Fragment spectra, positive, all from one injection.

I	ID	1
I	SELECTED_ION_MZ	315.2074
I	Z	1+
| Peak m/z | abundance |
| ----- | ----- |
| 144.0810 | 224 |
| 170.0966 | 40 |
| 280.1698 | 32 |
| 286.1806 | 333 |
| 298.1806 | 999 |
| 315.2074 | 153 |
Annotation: Likely formula C19H26N2O2 ([M+H]+, ion C19H27N2O2+). RT 6.0 min.
Possible structures for C19H26N2O2 [M+H]+ (probability): O=C(O)CCCCCCCC1NCCc2c1[nH]c1ccccc21 (in silico): 17%; something else: 83%
Peaks: 144.0810 = C10H10N+; 286.1806 = C18H24NO2+ (loss of CH3N); 298.1806 = C19H24NO2+ (loss of NH3); 315.2074 = C19H27N2O2+ (precursor)

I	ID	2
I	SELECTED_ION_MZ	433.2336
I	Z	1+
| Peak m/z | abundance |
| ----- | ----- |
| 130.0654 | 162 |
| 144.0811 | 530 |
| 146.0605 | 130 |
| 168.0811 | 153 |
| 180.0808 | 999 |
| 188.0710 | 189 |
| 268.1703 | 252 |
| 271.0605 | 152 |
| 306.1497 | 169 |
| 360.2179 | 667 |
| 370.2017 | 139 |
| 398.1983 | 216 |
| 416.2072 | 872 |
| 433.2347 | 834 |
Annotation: Likely formula C23H32N2O6 ([M+H]+, ion C23H33N2O6+). RT 6.1 min.
Possible structures for C23H32N2O6 [M+H]+ (probability): O=C(CCCCCCCC1NC(C(=O)O)Cc2c1[nH]c1ccccc21)OCC(O)CO (in silico): 17%; something else: 83%
Peaks: 130.0654 = C9H8N+; 144.0811 = C10H10N+; 146.0605 = C9H8NO+; 168.0811 = C12H10N+; 180.0808 = C13H10N+; 188.0710 = C11H10NO2+; 268.1703 = C18H22NO+; 306.1497 = C20H20NO2+; 360.2179 = C21H30NO4+ (loss of C2H3NO2); 370.2017 = C22H28NO4+ (loss of CH5NO2); 398.1983 = C23H28NO5+ (loss of H2O + NH3); 416.2072 = C23H30NO6+ (loss of NH3); 433.2347 = C23H33N2O6+ (precursor)

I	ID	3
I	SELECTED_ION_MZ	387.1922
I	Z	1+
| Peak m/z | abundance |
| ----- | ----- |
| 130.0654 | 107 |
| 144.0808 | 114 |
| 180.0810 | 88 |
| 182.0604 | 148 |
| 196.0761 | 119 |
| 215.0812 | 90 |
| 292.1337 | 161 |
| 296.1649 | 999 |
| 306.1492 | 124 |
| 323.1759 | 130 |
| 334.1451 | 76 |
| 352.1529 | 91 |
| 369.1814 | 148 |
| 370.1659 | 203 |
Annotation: Likely formula C21H26N2O5 ([M+H]+, ion C21H27N2O5+). RT 6.1 min.
Peaks: 130.0654 = C9H8N+; 144.0808 = C10H10N+; 180.0810 = C13H10N+; 182.0604 = C12H8NO+; 196.0761 = C13H10NO+; 215.0812 = C12H11N2O2+; 292.1337 = C19H18NO2+ (loss of C2H9NO3); 296.1649 = C19H22NO2+ (loss of C2H5NO3); 306.1492 = C20H20NO2+ (loss of CH7NO3); 323.1759 = C20H23N2O2+ (loss of CH2O2 + H2O); 334.1451 = C21H20NO3+ (loss of 2 H2O + NH3); 369.1814 = C21H25N2O4+ (loss of H2O); 370.1659 = C21H24NO5+ (loss of NH3)

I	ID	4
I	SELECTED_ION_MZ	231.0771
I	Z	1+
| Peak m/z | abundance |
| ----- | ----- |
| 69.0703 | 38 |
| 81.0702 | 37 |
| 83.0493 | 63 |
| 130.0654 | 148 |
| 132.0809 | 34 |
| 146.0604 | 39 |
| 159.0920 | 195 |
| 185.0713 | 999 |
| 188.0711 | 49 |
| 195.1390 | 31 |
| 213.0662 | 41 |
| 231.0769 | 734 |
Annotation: Ion formula C12H11N2O3+; adduct and structure open. RT 6.1 min.
Peaks: 83.0493 = C5H7O+; 130.0654 = C9H8N+; 159.0920 = C10H11N2+ (loss of C2O3); 185.0713 = C11H9N2O+ (loss of CH2O2); 188.0711 = C11H10NO2+ (loss of HNCO); 213.0662 = C12H9N2O2+ (loss of H2O); 231.0769 = C12H11N2O3+ (precursor)

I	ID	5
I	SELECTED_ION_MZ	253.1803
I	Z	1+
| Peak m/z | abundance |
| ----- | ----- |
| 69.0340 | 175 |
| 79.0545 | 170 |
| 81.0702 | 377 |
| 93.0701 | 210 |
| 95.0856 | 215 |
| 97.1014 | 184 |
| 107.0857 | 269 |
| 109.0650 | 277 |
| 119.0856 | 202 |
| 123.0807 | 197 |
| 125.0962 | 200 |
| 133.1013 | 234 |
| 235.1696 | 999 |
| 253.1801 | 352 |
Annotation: Level 3: related to FA 18:3;O, with -C3H6 (-42.0470 Da). (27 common, 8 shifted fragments) Likely C15H24O3, observed as [M+H]+. The formula is firmer than the structure. RT 6.2 min.
Peaks: 69.0340 = C4H5O+; 79.0545 = C6H7+; 81.0702 = C6H9+; 93.0701 = C7H9+; 95.0856 = C7H11+; 97.1014 = C7H13+; 107.0857 = C8H11+; 109.0650 = C7H9O+; 119.0856 = C9H11+; 123.0807 = C8H11O+; 125.0962 = C8H13O+; 235.1696 = C15H23O2+ (loss of H2O); 253.1801 = C15H25O3+ (precursor)

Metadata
Acquired on: Q Exactive
Method: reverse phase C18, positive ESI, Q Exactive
Material: Pickles
Extract: methanol-water 1:1
Dataset: Burger ingredients common human diet
Repository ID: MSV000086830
